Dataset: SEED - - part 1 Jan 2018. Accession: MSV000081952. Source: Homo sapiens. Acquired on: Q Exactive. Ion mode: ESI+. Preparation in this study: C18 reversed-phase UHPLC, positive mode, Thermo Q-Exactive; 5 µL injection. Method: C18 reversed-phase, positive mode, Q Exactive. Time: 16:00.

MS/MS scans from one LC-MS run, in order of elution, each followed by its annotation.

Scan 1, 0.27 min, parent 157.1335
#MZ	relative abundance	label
58.0655	67	C3H8N+ loss of C5H9NO
70.0654	6	C4H8N+ loss of C4H9NO
72.0810	22	C4H10N+ loss of C4H7NO
74.0966	3
84.0808	35	C5H10N+ loss of C3H7NO
86.0600	6	C4H8NO+ loss of C4H9N
95.0602	5	C5H7N2+ loss of C3H10O
98.0963	8	C6H12N+ loss of C2H5NO
110.0712	25
111.0746	3
112.0757	2
116.0705	5
139.0864	4
157.1335	100	C8H17N2O+ (precursor)
What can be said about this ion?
Ion formula C8H17N2O+; adduct and structure open. Estimated probability 0.99.

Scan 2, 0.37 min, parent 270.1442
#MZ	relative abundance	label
70.0654	63	C4H8N+
116.0705	5	C5H10NO2+
127.0865	100	C6H11N2O+
128.0901	3
155.0814	51	C7H11N2O2+
213.1232	4	C10H17N2O3+ loss of C2H3NO
270.1446	4	C12H20N3O4+ (precursor)
Identity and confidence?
Ion formula C12H20N3O4+; adduct and structure open. Estimated probability 1.00.

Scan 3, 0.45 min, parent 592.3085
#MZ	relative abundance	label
70.0654	100	C4H8N+
98.0600	38	C5H8NO+
126.0548	45	C6H8NO2+
127.0864	52	C6H11N2O+
147.0764	18	C5H11N2O3+
155.0815	70	C7H11N2O2+
195.1128	23	C10H15N2O2+
244.1289	46	C10H18N3O4+
252.1334	19	C12H18N3O3+
301.1504	19	C12H21N4O5+
341.1819	35	C15H25N4O5+
398.2023	31	C17H28N5O6+
438.2341	39	C20H32N5O6+
592.3059	27	C27H42N7O8+ (precursor)
Which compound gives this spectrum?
Ion C27H42N7O8+, likely [M+H]+ of C27H41N7O8; structure open. Estimated probability 0.96.
Structure candidates for C27H41N7O8 [M+H]+, most likely first: NCC(=O)N1CCCC1C(=O)N1CCCC1C(=O)N1CCCC1C(=O)N1CCCC1C(=O)NC(CCC(N)=O)C(=O)O (in silico) 0.20 | something else 0.80

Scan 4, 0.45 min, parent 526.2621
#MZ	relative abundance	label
70.0654	100	C4H8N+
115.0864	7	C5H11N2O+
127.0865	77	C6H11N2O+
129.1020	17	C6H13N2O+
147.0765	11	C5H11N2O3+
155.0815	51	C7H11N2O2+
186.1233	7	C8H16N3O2+
213.1236	12	C10H17N2O3+
226.1186	16	C10H16N3O3+
244.1292	27	C10H18N3O4+
269.1600	7
372.1869	15	C15H26N5O6+
380.1933	7	C17H26N5O5+
526.2559	7	C22H36N7O8+ (precursor)
What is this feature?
Ion C22H36N7O8+, likely [M+H]+ of C22H35N7O8; structure open. Likely class: Polypeptides. Estimated probability 0.97.
Structure candidates for C22H35N7O8 [M+H]+, most likely first: NCC(=O)N1CCCC1C(=O)N1CCCC1C(=O)NC(CCC(N)=O)C(=O)NC(CCC(N)=O)C(=O)O (in silico) 0.22 | something else 0.78

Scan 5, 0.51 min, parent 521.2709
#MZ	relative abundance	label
70.0654	77	C4H8N+
98.0600	13	C5H8NO+
126.0549	20	C6H8NO2+
127.0864	69	C6H11N2O+
155.0814	100	C7H11N2O2+
167.1185	7	C9H15N2O+
173.0919	35	C7H13N2O3+
195.1129	18	C10H15N2O2+
252.1340	33	C12H18N3O3+
270.1444	50	C12H20N3O4+
349.1866	19	C17H25N4O4+
367.1976	77	C17H27N4O5+
368.2018	5
521.2705	11	C24H37N6O7+ (precursor)
Which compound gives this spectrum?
Ion C24H37N6O7+, likely [M+H]+ of C24H36N6O7; structure open. Estimated probability 1.00.
Structure candidates for C24H36N6O7 [M+H]+, most likely first: NCC(=O)N1CCCC1C(=O)N1CCCC1C(=O)N1CCCC1C(=O)N1CCCC1C(=O)NCC(=O)O (in silico) 0.19 | O=C(NCC(=O)N1CCCC1C(=O)N1CCCC1C(=O)NCC(=O)N1CCCC1C(=O)O)C1CCCN1 0.11 | something else 0.70

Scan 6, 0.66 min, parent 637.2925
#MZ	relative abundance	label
70.0654	100	C4H8N+
115.0865	5	C5H11N2O+
183.0765	3
212.1392	10	C10H18N3O2+
226.1182	11	C10H16N3O3+
266.1129	36	C12H16N3O4+
323.1710	14
335.1700	4
355.1594	4	C14H27O10+
363.1653	3
372.1871	11
380.1930	14
469.2413	13
491.2230	4	C22H31N6O7+
What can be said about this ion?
Ion C27H41N8O10+, likely [M+H]+ of C27H40N8O10; structure open. Likely class: Polypeptides. Estimated probability 1.00.
Structure candidates for C27H40N8O10 [M+H]+, most likely first: NC(=O)CCC(NC(=O)C(CCC(N)=O)NC(=O)C1CCCN1C(=O)C1CCCN1C(=O)CNC(=O)C1CCC(=O)N1)C(=O)O (in silico) 0.16 | something else 0.84

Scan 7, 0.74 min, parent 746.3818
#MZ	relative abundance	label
70.0654	84	C4H8N+
98.0602	25	C5H8NO+
126.0550	40	C6H8NO2+
127.0863	70	C6H11N2O+
155.0816	100	C7H11N2O2+
195.1132	24	C10H15N2O2+
204.0982	10
226.1183	10	C10H16N3O3+
252.1346	39	C12H18N3O3+
301.1500	29
349.1880	22
398.2024	52
495.2567	24
592.3089	26
What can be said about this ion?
Ion C34H52N9O10+, likely [M+H]+ of C34H51N9O10; structure open. Estimated probability 0.95.

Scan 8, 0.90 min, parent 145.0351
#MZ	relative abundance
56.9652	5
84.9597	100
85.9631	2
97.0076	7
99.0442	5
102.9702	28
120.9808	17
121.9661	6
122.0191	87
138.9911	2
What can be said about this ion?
No confident match or formula.

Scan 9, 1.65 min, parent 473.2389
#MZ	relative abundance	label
54.9080	5
70.0654	100	C4H8N+
98.0599	35	C5H8NO+
126.0547	15	C6H8NO2+
195.1123	9	C10H15N2O2+
279.1331	49	C14H19N2O4+
376.1867	32	C19H26N3O5+ loss of C5H7NO
473.2388	17	C24H33N4O6+ (precursor)
What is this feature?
Ion C24H33N4O6+, likely [M+H]+ of C24H32N4O6; structure open. Likely class: Polypeptides. Estimated probability 0.98.
Structure candidates for C24H32N4O6 [M+H]+, most likely first: O=C(O)C(Cc1ccc(O)cc1)NC(=O)C1CCCN1C(=O)C1CCCN1C(=O)C1CCCN1 (in silico) 0.12 | O=C(O)C1CCCN1C(=O)C(Cc1ccc(O)cc1)NC(=O)C1CCCN1C(=O)C1CCCN1 (in silico) 0.04 | something else 0.84

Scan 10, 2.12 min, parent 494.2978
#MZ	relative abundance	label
70.0654	100	C4H8N+
71.0686	7
86.0963	14	C5H12N+
98.0599	11	C5H8NO+
126.0548	15	C6H8NO2+
127.0864	9	C6H11N2O+
129.1020	7	C6H13N2O+
155.0814	4
183.1494	12	C10H19N2O+
187.1081	19	C8H15N2O3+
211.1437	9	C11H19N2O2+
284.1601	23	C13H22N3O4+
381.2133	6	C18H29N4O5+
494.2960	10	C24H40N5O6+ (precursor)
Which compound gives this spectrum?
Ion C24H40N5O6+, likely [M+H]+ of C24H39N5O6; structure open. Estimated probability 0.98.

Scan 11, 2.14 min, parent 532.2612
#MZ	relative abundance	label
70.0654	100	C4H8N+
84.0443	3
86.0965	4
126.0549	4
157.0971	21	C7H13N2O2+
167.0815	5	C8H11N2O2+
171.0760	3
185.0919	26	C8H13N2O3+
189.0868	3
199.0708	3
219.1340	13	C9H19N2O4+
298.1761	4	C14H24N3O4+
316.1863	60	C14H26N3O5+
317.1898	3
Which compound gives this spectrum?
Ion C22H38N5O10+, likely [M+H]+ of C22H37N5O10; structure open. Estimated probability 0.99.

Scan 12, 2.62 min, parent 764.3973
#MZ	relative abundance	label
70.0653	100	C4H8N+
98.0600	44	C5H8NO+
126.0548	72	C6H8NO2+
167.1180	19	C9H15N2O+
195.1128	39	C10H15N2O2+
279.1337	59	C14H19N2O4+
376.1861	62	C19H26N3O5+
473.2384	26	C24H33N4O6+
570.2971	32	C34H40N3O5+
571.2981	4
635.8733	5
Which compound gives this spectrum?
Ion C39H54N7O9+, likely [M+H]+ of C39H53N7O9; structure open. Estimated probability 0.93.
Structure candidates for C39H53N7O9 [M+H]+, most likely first: O=C(O)C(Cc1ccc(O)cc1)NC(=O)C1CCCN1C(=O)C1CCCN1C(=O)C1CCCN1C(=O)C1CCCN1C(=O)C1CCCN1C(=O)C1CCCN1 (in silico) 0.21 | something else 0.79

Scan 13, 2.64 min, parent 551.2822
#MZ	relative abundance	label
70.0654	100	C4H8N+
183.0766	6	C8H11N2O3+
183.1489	5	C10H19N2O+
211.1442	4	C11H19N2O2+
238.1177	3
266.1131	49	C12H16N3O4+
286.1760	6	C13H24N3O4+
335.1706	16
363.1656	20	C17H23N4O5+
383.2279	6	C18H31N4O5+
448.2541	9	C22H34N5O5+
476.2489	4
Best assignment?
Ion C25H39N6O8+, likely [M+H]+ of C25H38N6O8; structure open. Likely class: Polypeptides. Estimated probability 0.99.

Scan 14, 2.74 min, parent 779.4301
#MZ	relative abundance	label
70.0654	100	C4H8N+
84.0443	8	C4H6NO+
86.0963	6	C5H12N+
101.0710	30	C4H9N2O+
132.1020	14	C6H14NO2+
169.1335	19	C9H17N2O+
181.0967	8	C9H13N2O2+
197.1285	7	C10H17N2O2+
199.1076	28	C9H15N2O3+
227.1029	49	C10H15N2O4+
229.1548	20	C11H21N2O3+
244.1302	16	C11H14N7+
355.1612	56
583.3083	16	C26H43N6O9+
What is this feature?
Ion C36H59N8O11+, likely [M+H]+ of C36H58N8O11; structure open. Estimated probability 0.97.

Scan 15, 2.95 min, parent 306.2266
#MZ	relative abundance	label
58.0654	2
70.0654	5	C4H8N+
72.0811	3	C4H10N+
81.0698	1
86.0966	1
88.0757	48	C4H10NO+
91.9296	2
114.0913	7	C6H12NO+
120.0808	7	C8H10N+
128.1092	2
132.1018	22	C6H14NO2+
151.0388	2
288.2153	3
306.2267	100	C15H32NO5+ (precursor)
Which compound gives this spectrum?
Best ion formula, uncertain: C15H32NO5+. Another ion of the same compound would help confirm this. Estimated probability 0.74.

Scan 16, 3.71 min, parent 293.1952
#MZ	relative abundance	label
59.0495	7	C3H7O+
65.9091	5
91.9279	8
101.0596	100	C5H9O2+
What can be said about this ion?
Ion formula C14H29O6+; adduct and structure open. Estimated probability 0.99.
Structure candidates for C14H28O6 [M+H]+, most likely first: CC(=O)OC(C)COC(C)COC(C)COC(C)CO (in silico) 0.06 | CCOCCOCC(C)OCCOCCCC(=O)OC 0.04 | something else 0.90

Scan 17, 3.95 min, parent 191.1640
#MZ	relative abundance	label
57.0704	18	C4H9+
59.0496	100	C3H7O+
91.9261	3
105.9629	10
116.9660	12
128.0192	4
139.9821	19
140.0294	18
150.0142	5
167.9768	29
168.0244	14
168.9777	2
Best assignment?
Ion C10H23O3+, likely [M+H]+ of C10H22O3; structure open. Estimated probability 0.98.
Structure candidates for C10H22O3 [M+H]+, most likely first: 1-(1-butoxypropan-2-yloxy)propan-2-ol, CCCCOCC(C)OCC(C)O 0.21 | 3-(3-butoxypropoxy)propan-1-ol, CCCCOCCCOCCCO (in silico) 0.05 | 2-(2-butoxypropoxy)propan-1-ol, CCCCOC(C)COC(C)CO 0.04 | something else 0.70

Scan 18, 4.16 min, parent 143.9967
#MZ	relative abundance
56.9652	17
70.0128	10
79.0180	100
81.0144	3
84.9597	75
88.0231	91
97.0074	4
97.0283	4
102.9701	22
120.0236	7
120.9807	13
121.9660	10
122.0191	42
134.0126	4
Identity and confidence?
No annotation.

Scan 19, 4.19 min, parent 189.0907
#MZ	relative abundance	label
56.0433	3
88.9526	23
91.9261	4
105.0332	4	C7H5O+ loss of C5H8O
119.0858	5	C9H11+ loss of C3H2O2
133.0648	82	C9H9O+ loss of C3H4O
133.1012	6	C10H13+ loss of C2O2
143.0856	15	C11H11+ loss of CH2O2
145.1007	7	C11H13+ loss of CO2
161.0961	57	C11H13O+ loss of CO
165.9816	5
166.9880	7
184.0109	5
189.0905	100	C12H13O2+ (precursor)
What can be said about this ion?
Ion formula C12H13O2+; adduct and structure open. Estimated probability 1.00.

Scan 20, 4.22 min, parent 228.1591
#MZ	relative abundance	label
57.0704	32	C4H9+
69.0701	7	C5H9+
83.0855	16	C6H11+
86.0965	19	C5H12N+
95.0856	8	C7H11+
109.1011	8	C8H13+
128.9505	7
141.0907	18	C8H13O2+ loss of C4H9NO
154.0866	32	C8H12NO2+ loss of C4H10O
163.9404	24
172.0969	23	C8H14NO3+ loss of C4H8
181.9506	15
182.1543	8	C11H20NO+ loss of CH2O2
228.1593	100	C12H22NO3+ (precursor)
Identity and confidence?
Ion formula C12H22NO3+; adduct and structure open. Estimated probability 1.00.

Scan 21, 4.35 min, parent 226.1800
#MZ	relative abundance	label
69.0702	19	C5H9+
81.0700	32	C6H9+
83.0856	30	C6H11+
84.9597	19
93.0698	14	C7H9+
95.0855	26	C7H11+
97.1012	21	C7H13+
107.0854	21	C8H11+
121.1012	20	C9H13+
162.0074	33
163.1481	42	C12H19+ loss of CH5NO2
180.1745	78	C12H22N+ loss of CH2O2
181.1586	14	C12H21O+ loss of CH3NO
226.1802	100	C13H24NO2+ (precursor)
What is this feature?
Ion formula C13H24NO2+; adduct and structure open. Estimated probability 1.00.
Structure candidates, most likely first: 13-amino-13-oxotridecanoic acid, NC(=O)CCCCCCCCCCCC(=O)O as [M+H-H2O]+ (in silico) 0.07 | 12-cyanododecanoic acid, N#CCCCCCCCCCCCC(=O)O as [M+H]+ 0.04 | something else 0.89

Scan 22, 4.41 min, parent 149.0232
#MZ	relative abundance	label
65.0388	4	C5H5+ loss of C3O3
67.9352	1
93.0334	2	C6H5O+ loss of C2O2
99.0031	2
105.0335	9	C7H5O+ loss of CO2
111.0438	2
121.0284	22	C7H5O2+ loss of CO
121.0391	3
122.0191	9
125.9609	1
126.9716	1
140.0296	1
144.9825	2
149.0233	100	C8H5O3+ (precursor)
Annotation?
Ion formula C8H5O3+; adduct and structure open. Estimated probability 1.00.

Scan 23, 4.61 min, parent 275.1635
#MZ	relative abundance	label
69.0703	4	C5H9+
81.0699	3	C6H9+
84.9597	9
95.0856	4	C7H11+
107.0490	5	C7H7O+
109.1012	11	C8H13+
133.0647	13	C9H9O+
147.0804	33	C10H11O+
159.0802	5	C11H11O+
173.0960	14	C12H13O+
210.9510	9
228.9605	3
229.1592	23	C16H21O+ loss of CH2O2
275.1637	100	C17H23O3+ (precursor)
What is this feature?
Ion formula C17H23O3+; adduct and structure open. Estimated probability 1.00.

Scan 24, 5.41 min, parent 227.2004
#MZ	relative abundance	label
57.0703	45	C4H9+
69.0702	100	C5H9+
71.0858	34	C5H11+
81.0700	47	C6H9+
83.0856	55	C6H11+
93.0699	31	C7H9+
95.0855	55	C7H11+
97.1011	61	C7H13+
107.0856	36	C8H11+
109.1010	39	C8H13+
121.1012	58	C9H13+
135.1169	67
149.1326	31	C11H17+ loss of C3H10O2
191.1793	65	C14H23+ loss of 2 H2O
What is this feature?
Ion formula C14H27O2+; adduct and structure open. Estimated probability 1.00.

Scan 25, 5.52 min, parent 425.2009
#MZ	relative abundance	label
59.0495	53	C3H7O+
81.0337	16	C5H5O+
87.0441	50	C4H7O2+
95.0490	32	C6H7O+
99.0441	38	C5H7O2+
109.0284	27	C6H5O2+
119.0703	47	C5H11O3+
125.0597	17	C7H9O2+
127.0390	16	C6H7O3+
127.0752	14	C7H11O2+
141.0546	42	C7H9O3+
155.0703	100	C8H11O3+
185.0807	19	C9H13O4+
199.0963	14	C10H15O4+
Annotation?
Best ion formula, uncertain: C18H33O11+. Estimated probability 0.71.

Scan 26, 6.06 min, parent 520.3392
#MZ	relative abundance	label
60.0813	3
86.0965	17	C5H12N+
104.1070	83	C5H14NO+
124.9997	7	C2H6O4P+
184.0734	100	C5H15NO4P+
502.3304	6	C26H49NO6P+ loss of H2O
520.3417	12	C26H51NO7P+ (precursor)
Which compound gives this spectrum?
lysophosphatidylcholine; LPC 18:2; C26H50NO7P; [M+H]+. Double-bond position and branching are not determined.

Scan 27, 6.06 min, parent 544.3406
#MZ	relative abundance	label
64.9330	3
86.0965	20	C5H12N+
91.0096	3
104.1069	69	C5H14NO+
109.0282	4
125.0001	5	C2H6O4P+
155.0704	6	C8H11O3+
184.0736	100	C5H15NO4P+
188.0961	4
253.0282	3
359.1072	4
526.3329	6
544.3398	6	C28H51NO7P+ (precursor)
Best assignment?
LPC 20:4, C28H50NO7P, [M+H]+; lysophosphatidylcholine by its class-specific fragments.

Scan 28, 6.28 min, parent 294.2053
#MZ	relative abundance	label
51.9192	5
57.0704	16	C4H9+
58.9528	6
79.0543	6	C6H7+
84.9600	11
136.0077	7
161.0959	41	C11H13O+
165.0546	32	C9H9O3+
179.1072	8	C11H15O2+
203.1065	46
206.1163	7
221.1175	100	C13H17O3+ loss of C4H11N
What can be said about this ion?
Ion formula C17H28NO3+; adduct and structure open. Estimated probability 1.00.

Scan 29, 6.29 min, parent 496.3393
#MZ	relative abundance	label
60.0813	3
86.0967	15	C5H12N+
104.1069	80	C5H14NO+
124.9997	5	C2H6O4P+
184.0732	100	C5H15NO4P+
314.8931	2
478.3317	3
496.3391	15	C24H51NO7P+ (precursor)
Which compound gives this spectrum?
lysophosphatidylcholine; LPC 16:0; C24H50NO7P; [M+H]+.

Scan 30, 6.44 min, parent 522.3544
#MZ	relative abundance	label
60.0812	6	C3H10N+
86.0964	19	C5H12N+
104.1069	85	C5H14NO+
124.9998	5	C2H6O4P+
184.0732	100	C5H15NO4P+
504.3451	5	C26H51NO6P+ loss of H2O
522.3555	15	C26H53NO7P+ (precursor)
Annotation?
[M+H]+ of LPC 18:1, C26H52NO7P (rule-based lipid annotation).

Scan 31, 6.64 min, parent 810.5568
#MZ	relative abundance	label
57.0702	16	C4H9+
71.0858	35	C5H11+
85.1011	21	C6H13+
87.0440	32	C4H7O2+
89.0596	100	C4H9O2+
121.0649	9	C8H9O+
131.0707	14	C6H11O3+
133.0858	71	C6H13O3+
147.0808	5	C10H11O+
175.0965	4
177.1124	20	C8H17O4+
247.2050	18	C17H27O+
291.2310	23	C19H31O2+
335.2567	3
Which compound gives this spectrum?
Ion C41H80NO14+, likely [M+NH4]+ of C41H76O14; structure open. Estimated probability 0.93.
Structure candidates for C41H76O14 [M+NH4]+, most likely first: CCCCCCCCCc1ccc(OCCOCCOCCOCCOCCOCCOCCOCCOCCOCCOCCOCCOCCO)cc1 0.46 | CCCCCCC(C)(C)c1ccc(OCCOCCOCCOCCOCCOCCOCCOCCOCCOCCOCCOCCOCCO)cc1 0.07 | CCC(C)CCC(CC)c1ccc(OCCOCCOCCOCCOCCOCCOCCOCCOCCOCCOCCOCCOCCO)cc1 0.05 | CCCCCC(C)(CC)c1ccc(OCCOCCOCCOCCOCCOCCOCCOCCOCCOCCOCCOCCOCCO)cc1 0.04 | something else 0.38

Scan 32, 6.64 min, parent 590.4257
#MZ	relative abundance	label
57.0703	23	C4H9+
71.0858	39	C5H11+
85.1009	5	C6H13+
87.0440	15	C4H7O2+
89.0597	100
121.0648	22	C8H9O+
133.0858	69
147.0804	6	C10H11O+
165.0914	17	C10H13O2+
177.1117	17
247.2050	26	C17H27O+
291.2308	30	C19H31O2+
335.2598	5
447.2545	6
Which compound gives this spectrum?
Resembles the [M+NH4]+ spectrum of Nonoxynol-9 (CCCCCCCCCc1ccc(OCCOCCOCCOCCOCCOCCOCCOCCOCCO)cc1, m/z 634.4525); the precursor differs by -C2H4O. Likely C31H56O9, observed as [M+NH4]+.

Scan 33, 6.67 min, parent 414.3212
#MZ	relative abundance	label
57.0703	28	C4H9+
70.9004	6
71.0857	81	C5H11+
89.0595	43
90.9768	8
93.0700	7	C7H9+
121.0647	67	C8H9O+
133.0858	29
136.1190	6
165.0906	50	C10H13O2+
247.2059	8
271.1536	100	C14H23O5+
397.2909	9
Which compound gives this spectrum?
Ion formula C23H44NO5+; adduct and structure open. Estimated probability 1.00.
